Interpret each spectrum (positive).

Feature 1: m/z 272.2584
• 62.0357 / 3015
• 254.2001 / 1363
• 255.2318 / 9999 [C16H31O2+ (loss of NH3)]
Call: Composition C16H34NO2+; not identified further. It comes off at 17.4 min.

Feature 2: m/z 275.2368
• 95.0853 / 193
• 109.1011 / 472 [C8H13+]
• 121.1012 / 274 [C9H13+]
• 123.1169 / 782 [C9H15+]
• 125.0960 / 500 [C8H13O+]
• 128.9535 / 591
• 133.1013 / 221 [C10H13+]
• 135.1169 / 651 [C10H15+]
• 137.0960 / 490 [C9H13O+]
• 147.1170 / 408 [C11H15+]
• 149.1325 / 799 [C11H17+]
• 151.1116 / 187
• 151.1482 / 1026 [C11H19+]
• 161.1324 / 108
• 163.1480 / 303 [C12H19+]
• 173.1325 / 104
• 175.1479 / 191
• 177.1640 / 310 [C13H21+ (loss of C6H10O)]
• 201.1638 / 353 [C15H21+ (loss of C4H10O)]
• 215.1792 / 119
• 257.2263 / 5331 [C19H29+ (loss of H2O)]
• 275.2369 / 9999 [C19H31O+ precursor]
Call: C19H31O+; most likely C19H30O as [M+H]+. No structure assigned. It comes off at 29.9 min.

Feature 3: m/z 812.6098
• 120.9660 / 121
• 124.9998 / 199
• 146.9819 / 9403 [C2H5NaO4P+]
• 147.9853 / 644
• 148.9860 / 221
• 184.0734 / 9999
• 185.0770 / 533
• 207.9983 / 1461 [C3H8NNaO6P+]
• 467.2535 / 277
• 468.2568 / 290
• 469.2638 / 118
• 470.2724 / 122
• 605.5511 / 1133 [C39H73O4+]
• 606.5537 / 4135
• 607.5578 / 1424
• 627.5316 / 1809
• 628.5352 / 9706
• 629.5390 / 3359
• 751.5220 / 471
• 752.5275 / 5825
• 753.5320 / 2340
• 812.6076 / 1601 [C44H88NNaO8P+ precursor]
Call: Level 4: C44H88NO8P | [M+Na]+. It comes off at 59.5 min.

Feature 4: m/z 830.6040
• 91.0540 / 743 [C7H7+]
• 93.0696 / 825 [C7H9+]
• 95.0853 / 434 [C7H11+]
• 105.0698 / 572 [C8H9+]
• 107.0854 / 449 [C8H11+]
• 117.0698 / 429 [C9H9+]
• 119.0855 / 829 [C9H11+]
• 121.1012 / 438 [C9H13+]
• 124.9997 / 383
• 129.0698 / 230
• 131.0853 / 668 [C10H11+]
• 133.1011 / 577 [C10H13+]
• 135.1170 / 205
• 143.0855 / 263
• 145.1013 / 408 [C11H13+]
• 147.1167 / 324
• 159.1166 / 340
• 184.0733 / 9867 [C5H15NO4P+]
• 185.0768 / 741
• 348.3626 / 1875 [C24H46N+]
• 385.2737 / 9999 [C25H37O3+]
• 446.3393 / 2707 [C24H49NO4P+]
Call: Composition C49H85NO7P+; not identified further. Likely class: Glycerophospholipids. It comes off at 60.6 min.

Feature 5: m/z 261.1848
• 121.1011 / 144 [C9H13+]
• 135.0807 / 276 [C9H11O+]
• 139.1119 / 262 [C9H15O+]
• 149.0598 / 956 [C9H9O2+]
• 149.0960 / 330 [C10H13O+]
• 159.0797 / 130
• 163.1116 / 88
• 173.0960 / 319 [C12H13O+ (loss of C5H12O)]
• 175.1121 / 224 [C12H15O+ (loss of C5H10O)]
• 177.0909 / 3405 [C11H13O2+ (loss of C6H12)]
• 187.1116 / 241 [C13H15O+ (loss of C4H10O)]
• 189.1283 / 113
• 191.1070 / 312 [C12H15O2+ (loss of C5H10)]
• 201.1274 / 553 [C14H17O+ (loss of C3H8O)]
• 203.1439 / 84
• 205.1218 / 96
• 215.1432 / 143 [C15H19O+ (loss of C2H6O)]
• 217.1583 / 396 [C15H21O+ (loss of C2H4O)]
• 233.1535 / 81
• 243.1746 / 600 [C17H23O+ (loss of H2O)]
• 243.2110 / 103
• 261.1849 / 9999 [C17H25O2+ precursor]
Call: C17H25O2+; most likely C17H24O2 as [M+H]+. No structure assigned. It comes off at 16.6 min.

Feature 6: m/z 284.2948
• 111.0795 / 353
• 112.0949 / 322
• 125.0417 / 292
• 129.0543 / 231
• 137.1403 / 253
• 138.1011 / 283
• 167.1910 / 232
• 170.2198 / 250
• 177.1009 / 276
• 184.2154 / 221
• 186.2179 / 319
• 197.1645 / 324
• 226.2508 / 197
• 238.2468 / 319
• 242.1805 / 279
• 247.2773 / 421
• 248.2910 / 454
• 249.2382 / 4976
• 250.0568 / 217
• 266.1100 / 1702
• 267.2692 / 9999 [C18H35O+ (loss of NH3)]
• 268.0302 / 384
Call: Composition C18H38NO+; not identified further. It comes off at 33.2 min.

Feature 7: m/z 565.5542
• 95.0853 / 3086 [C7H11+]
• 97.0953 / 553
• 97.1010 / 1828 [C7H13+]
• 99.1167 / 1019 [C7H15+]
• 109.1012 / 2028 [C8H13+]
• 111.1165 / 866 [C8H15+]
• 113.1319 / 1657 [C8H17+]
• 123.1166 / 1139 [C9H15+]
• 140.1538 / 484
• 169.1868 / 452
• 239.2365 / 2103 [C16H31O+]
• 257.2469 / 845 [C16H33O2+]
• 272.2444 / 415
• 272.2603 / 451
• 297.2796 / 825 [C19H37O2+]
• 432.1515 / 527
• 565.5561 / 9999 [C37H73O3+ precursor]
Call: Level 4: C37H72O3 | [M+H]+. It comes off at 73.1 min.

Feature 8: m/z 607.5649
• 95.0853 / 2739 [C7H11+]
• 97.1010 / 1483 [C7H13+]
• 109.1011 / 1952 [C8H13+]
• 111.1167 / 823 [C8H15+]
• 123.1169 / 1225 [C9H15+]
• 125.1325 / 211 [C9H17+]
• 137.1325 / 680 [C10H17+]
• 151.1482 / 272 [C11H19+]
• 165.1638 / 153 [C12H21+]
• 179.1792 / 104
• 193.1949 / 108
• 207.2105 / 51
• 249.2577 / 344 [C18H33+]
• 267.2682 / 1357 [C18H35O+]
• 341.3067 / 50
• 495.2647 / 87
• 607.5659 / 9999 [C39H75O4+ precursor]
Call: Composition C39H75O4+; not identified further. Likely class: Glycerolipids. It comes off at 65.2 min.

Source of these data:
Organism or sample type: Homo sapiens
Acquired on: LTQ Orbitrap Velos
Preparation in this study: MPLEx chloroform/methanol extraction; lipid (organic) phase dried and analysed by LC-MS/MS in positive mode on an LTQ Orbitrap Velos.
Sample metadata: treatment: MERS-CoV expressing RFP infection; method: lipidomics, positive mode; material: Calu-3 2B4 cells; time: 7 hours
Dataset: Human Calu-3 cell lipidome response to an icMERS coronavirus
